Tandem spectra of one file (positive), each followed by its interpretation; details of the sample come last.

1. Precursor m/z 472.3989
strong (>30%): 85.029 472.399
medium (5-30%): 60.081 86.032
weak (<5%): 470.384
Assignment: acylcarnitine; CAR 20:0;O; C27H53NO5; [M+H]+. The places of the oxygens and of any double bond are not determined. It comes off at 178 s.
Assigned peaks: 60.081 = C3H10N+ | 85.029 = C4H5O2+ | 472.399 = precursor

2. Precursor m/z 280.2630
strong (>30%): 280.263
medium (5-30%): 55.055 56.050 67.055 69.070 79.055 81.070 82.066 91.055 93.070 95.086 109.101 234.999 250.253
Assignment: The ion is C18H34NO+. It comes off at 162 s.
Assigned peaks: 55.055 = C4H7+ | 56.050 = C3H6N+ | 67.055 = C5H7+ | 69.070 = C5H9+ | 79.055 = C6H7+ | 81.070 = C6H9+ loss of C12H25NO | 82.066 = C5H8N+ loss of C13H26O | 91.055 = C7H7+ loss of C11H27NO | 93.070 = C7H9+ loss of C11H25NO | 95.086 = C7H11+ loss of C11H23NO | 109.101 = C8H13+ loss of C10H21NO | 250.253 = C17H32N+ loss of CH2O | 280.263 = precursor

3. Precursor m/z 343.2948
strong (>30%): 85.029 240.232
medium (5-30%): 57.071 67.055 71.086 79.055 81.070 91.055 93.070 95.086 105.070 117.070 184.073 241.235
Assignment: The ion is C19H39N2O3+. It comes off at 158 s.
Assigned peaks: 57.071 = C4H9+ | 67.055 = C5H7+ | 71.086 = C5H11+ | 79.055 = C6H7+ | 81.070 = C6H9+ | 85.029 = C4H5O2+ | 91.055 = C7H7+ | 93.070 = C7H9+ | 95.086 = C7H11+ | 105.070 = C8H9+ | 117.070 = C9H9+ | 240.232 = C15H30NO+ loss of C4H9NO2

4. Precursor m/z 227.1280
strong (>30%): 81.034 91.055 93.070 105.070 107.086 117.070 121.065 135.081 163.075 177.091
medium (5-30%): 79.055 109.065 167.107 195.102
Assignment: The ion is C12H19O4+. It comes off at 143 s.
Assigned peaks: 79.055 = C6H7+ loss of C6H12O4 | 81.034 = C5H5O+ loss of C7H14O3 | 91.055 = C7H7+ loss of C5H12O4 | 93.070 = C7H9+ loss of C5H10O4 | 105.070 = C8H9+ loss of C4H10O4 | 107.086 = C8H11+ loss of C4H8O4 | 109.065 = C7H9O+ loss of C5H10O3 | 117.070 = C9H9+ loss of C3H10O4 | 121.065 = C8H9O+ loss of C4H10O3 | 135.081 = C9H11O+ loss of C3H8O3 | 163.075 = C10H11O2+ loss of C2H8O2 | 167.107 = C10H15O2+ loss of C2H4O2 | 177.091 = C11H13O2+ loss of CH6O2 | 195.102 = C11H15O3+ loss of CH4O

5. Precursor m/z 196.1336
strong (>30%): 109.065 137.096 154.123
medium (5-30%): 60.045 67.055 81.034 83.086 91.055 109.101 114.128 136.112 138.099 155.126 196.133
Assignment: The ion is C11H18NO2+. It comes off at 138 s.
Assigned peaks: 60.045 = C2H6NO+ loss of C9H12O | 67.055 = C5H7+ loss of C6H11NO2 | 81.034 = C5H5O+ loss of C6H13NO | 83.086 = C6H11+ loss of C5H7NO2 | 91.055 = C7H7+ loss of C4H11NO2 | 109.065 = C7H9O+ loss of C4H9NO | 109.101 = C8H13+ loss of C3H5NO2 | 114.128 = C7H16N+ loss of C4H2O2 | 136.112 = C9H14N+ loss of C2H4O2 | 137.096 = C9H13O+ loss of C2H5NO | 154.123 = C9H16NO+ loss of C2H2O | 196.133 = precursor

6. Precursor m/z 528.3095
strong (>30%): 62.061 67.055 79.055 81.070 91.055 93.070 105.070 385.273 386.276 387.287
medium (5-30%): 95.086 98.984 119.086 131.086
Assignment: The ion is C27H47NO7P+. Likely class: Glycerophospholipids. It comes off at 172 s.
Assigned peaks: 62.061 = C2H8NO+ | 67.055 = C5H7+ | 79.055 = C6H7+ | 81.070 = C6H9+ | 91.055 = C7H7+ | 93.070 = C7H9+ | 95.086 = C7H11+ | 98.984 = H4O4P+ | 105.070 = C8H9+ | 119.086 = C9H11+ | 131.086 = C10H11+

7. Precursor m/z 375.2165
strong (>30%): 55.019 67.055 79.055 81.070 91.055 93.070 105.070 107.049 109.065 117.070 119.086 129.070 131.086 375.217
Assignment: The ion is C22H31O5+. It comes off at 151 s.
Assigned peaks: 55.019 = C3H3O+ | 67.055 = C5H7+ | 79.055 = C6H7+ | 81.070 = C6H9+ | 91.055 = C7H7+ | 93.070 = C7H9+ | 105.070 = C8H9+ | 107.049 = C7H7O+ | 109.065 = C7H9O+ | 117.070 = C9H9+ | 119.086 = C9H11+ | 129.070 = C10H9+ | 131.086 = C10H11+ | 375.217 = precursor

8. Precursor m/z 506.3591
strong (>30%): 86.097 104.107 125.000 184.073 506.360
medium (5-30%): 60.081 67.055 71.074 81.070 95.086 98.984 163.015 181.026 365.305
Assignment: Ion C26H53NO6P+, likely [M+H]+ of C26H52NO6P; structure open. Likely class: Glycerophospholipids. It comes off at 176 s.
Assigned peaks: 60.081 = C3H10N+ | 67.055 = C5H7+ | 81.070 = C6H9+ | 86.097 = C5H12N+ | 95.086 = C7H11+ | 98.984 = H4O4P+ | 104.107 = C5H14NO+ | 125.000 = C2H6O4P+ | 163.015 = C5H8O4P+ | 181.026 = C5H10O5P+ | 184.073 = C5H15NO4P+ | 365.305 = C23H41O3+ loss of C3H12NO3P | 506.360 = precursor

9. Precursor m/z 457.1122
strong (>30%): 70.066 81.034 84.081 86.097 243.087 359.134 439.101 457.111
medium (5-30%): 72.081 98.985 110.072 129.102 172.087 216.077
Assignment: [M+H]+ of C17H21N4O9P. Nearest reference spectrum flavin mononucleotide, c1(=O)[nH]c(=O)nc2n(CC(O)C(O)C(O)COP(=O)(O)O)c3cc(C)c(C)cc3nc1-2; the fit is partial, so an isomer is as likely. Belongs to Nucleosides, nucleotides, and analogues > Flavin nucleotides. It comes off at 126 s.
Assigned peaks: 70.066 = C4H8N+ | 72.081 = C4H10N+ | 81.034 = C5H5O+ | 84.081 = C5H10N+ | 98.985 = H4O4P+ | 172.087 = C10H10N3+ | 216.077 = C11H10N3O2+ | 359.134 = C17H19N4O5+ loss of H3PO4 | 439.101 = C17H20N4O8P+ loss of H2O | 457.111 = precursor

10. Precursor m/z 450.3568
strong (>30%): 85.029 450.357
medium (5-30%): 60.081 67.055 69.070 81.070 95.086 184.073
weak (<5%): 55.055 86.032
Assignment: acylcarnitine; CAR 20:3; C27H47NO4; [M+H]+. Double-bond position and branching are not determined. It comes off at 175 s.
Assigned peaks: 55.055 = C4H7+ | 60.081 = C3H10N+ | 67.055 = C5H7+ | 69.070 = C5H9+ | 81.070 = C6H9+ | 85.029 = C4H5O2+ | 95.086 = C7H11+ | 450.357 = precursor

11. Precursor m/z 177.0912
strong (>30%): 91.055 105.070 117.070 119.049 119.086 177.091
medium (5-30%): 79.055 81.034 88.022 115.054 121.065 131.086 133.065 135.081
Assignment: The ion is C11H13O2+. It comes off at 144 s.
Assigned peaks: 79.055 = C6H7+ loss of C5H6O2 | 81.034 = C5H5O+ loss of C6H8O | 91.055 = C7H7+ loss of C4H6O2 | 105.070 = C8H9+ loss of C3H4O2 | 115.054 = C9H7+ loss of C2H6O2 | 117.070 = C9H9+ loss of C2H4O2 | 119.049 = C8H7O+ loss of C3H6O | 119.086 = C9H11+ loss of C2H2O2 | 121.065 = C8H9O+ loss of C3H4O | 131.086 = C10H11+ loss of CH2O2 | 133.065 = C9H9O+ loss of C2H4O | 135.081 = C9H11O+ loss of C2H2O | 177.091 = precursor

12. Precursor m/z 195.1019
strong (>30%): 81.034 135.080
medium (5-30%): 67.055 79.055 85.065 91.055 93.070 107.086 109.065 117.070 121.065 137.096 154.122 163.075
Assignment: The ion is C11H15O3+. It comes off at 143 s.
Assigned peaks: 67.055 = C5H7+ loss of C6H8O3 | 79.055 = C6H7+ loss of C5H8O3 | 81.034 = C5H5O+ loss of C6H10O2 | 85.065 = C5H9O+ loss of C6H6O2 | 91.055 = C7H7+ loss of C4H8O3 | 93.070 = C7H9+ loss of C4H6O3 | 107.086 = C8H11+ loss of C3H4O3 | 109.065 = C7H9O+ loss of C4H6O2 | 117.070 = C9H9+ loss of C2H6O3 | 121.065 = C8H9O+ loss of C3H6O2 | 135.080 = C9H11O+ loss of C2H4O2 | 137.096 = C9H13O+ loss of C2H2O2 | 163.075 = C10H11O2+ loss of CH4O

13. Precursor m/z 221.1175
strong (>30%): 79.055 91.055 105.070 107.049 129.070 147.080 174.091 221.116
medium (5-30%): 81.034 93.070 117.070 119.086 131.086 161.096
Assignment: The ion is C13H17O3+. It comes off at 145 s.
Assigned peaks: 79.055 = C6H7+ loss of C7H10O3 | 81.034 = C5H5O+ loss of C8H12O2 | 91.055 = C7H7+ loss of C6H10O3 | 93.070 = C7H9+ loss of C6H8O3 | 105.070 = C8H9+ loss of C5H8O3 | 107.049 = C7H7O+ loss of C6H10O2 | 117.070 = C9H9+ loss of C4H8O3 | 119.086 = C9H11+ loss of C4H6O3 | 129.070 = C10H9+ loss of C3H8O3 | 131.086 = C10H11+ loss of C3H6O3 | 147.080 = C10H11O+ loss of C3H6O2 | 161.096 = C11H13O+ loss of C2H4O2 | 221.116 = precursor

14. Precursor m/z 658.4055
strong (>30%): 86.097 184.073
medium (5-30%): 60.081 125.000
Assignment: The ion is C32H62NNaO9P+. Likely class: Glycerophospholipids. Another ion of the same compound would help confirm this. It comes off at 180 s.
Assigned peaks: 60.081 = C3H10N+ | 86.097 = C5H12N+

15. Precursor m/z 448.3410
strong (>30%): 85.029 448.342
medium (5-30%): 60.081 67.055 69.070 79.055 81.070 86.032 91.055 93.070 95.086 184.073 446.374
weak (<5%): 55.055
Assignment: [M+H]+ of CAR 20:4, C27H45NO4; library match, given at the level the spectrum supports. Class: acylcarnitine. It comes off at 172 s.
Assigned peaks: 55.055 = C4H7+ | 60.081 = C3H10N+ | 67.055 = C5H7+ | 69.070 = C5H9+ | 79.055 = C6H7+ | 81.070 = C6H9+ | 85.029 = C4H5O2+ | 91.055 = C7H7+ | 93.070 = C7H9+ | 95.086 = C7H11+ | 448.342 = precursor

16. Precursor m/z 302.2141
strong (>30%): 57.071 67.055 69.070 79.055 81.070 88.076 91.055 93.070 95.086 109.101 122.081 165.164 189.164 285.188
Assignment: Level 4: C16H31NO2S | [M+H]+. It comes off at 160 s.
Assigned peaks: 57.071 = C4H9+ | 67.055 = C5H7+ | 69.070 = C5H9+ | 79.055 = C6H7+ | 81.070 = C6H9+ | 88.076 = C4H10NO+ | 91.055 = C7H7+ | 93.070 = C7H9+ | 95.086 = C7H11+ | 109.101 = C8H13+ loss of C8H19NO2S | 165.164 = C12H21+ loss of C4H11NO2S | 189.164 = C14H21+ loss of C2H11NO2S | 285.188 = C16H29O2S+ loss of NH3

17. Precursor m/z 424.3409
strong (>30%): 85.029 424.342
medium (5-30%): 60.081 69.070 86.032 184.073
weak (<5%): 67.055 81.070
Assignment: The ion is C25H46NO4+. Likely class: Fatty Acyls. It comes off at 172 s.
Assigned peaks: 60.081 = C3H10N+ | 67.055 = C5H7+ | 69.070 = C5H9+ | 81.070 = C6H9+ | 85.029 = C4H5O2+ | 424.342 = precursor

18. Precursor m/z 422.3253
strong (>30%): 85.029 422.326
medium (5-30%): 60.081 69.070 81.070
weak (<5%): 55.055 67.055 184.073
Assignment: Level 3: CAR 18:3 | C25H43NO4 | [M+H]+. The chain is known only by its carbons and double bonds. It comes off at 170 s.
Assigned peaks: 55.055 = C4H7+ | 60.081 = C3H10N+ | 67.055 = C5H7+ | 69.070 = C5H9+ | 81.070 = C6H9+ | 85.029 = C4H5O2+ | 422.326 = precursor

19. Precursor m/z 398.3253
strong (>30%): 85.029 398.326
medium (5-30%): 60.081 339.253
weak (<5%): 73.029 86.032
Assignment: Fragments are those of a acylcarnitine. Mass fits CAR 16:1, C23H43NO4, as [M+H]+. It comes off at 171 s.
Assigned peaks: 60.081 = C3H10N+ | 73.029 = C3H5O2+ | 85.029 = C4H5O2+ | 339.253 = C20H35O4+ loss of C3H9N | 398.326 = precursor

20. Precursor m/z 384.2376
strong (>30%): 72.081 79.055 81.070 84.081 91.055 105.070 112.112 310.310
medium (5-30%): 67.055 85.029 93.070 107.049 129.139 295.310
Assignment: The ion is C20H34NO6+. It comes off at 152 s.
Assigned peaks: 67.055 = C5H7+ | 79.055 = C6H7+ | 81.070 = C6H9+ | 85.029 = C4H5O2+ | 91.055 = C7H7+ | 93.070 = C7H9+ | 105.070 = C8H9+ | 107.049 = C7H7O+

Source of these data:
Sample origin: Mus musculus
Instrument: Q Exactive
Material: heart slices
Method: C8 column, positive mode, Q Exactive
Project: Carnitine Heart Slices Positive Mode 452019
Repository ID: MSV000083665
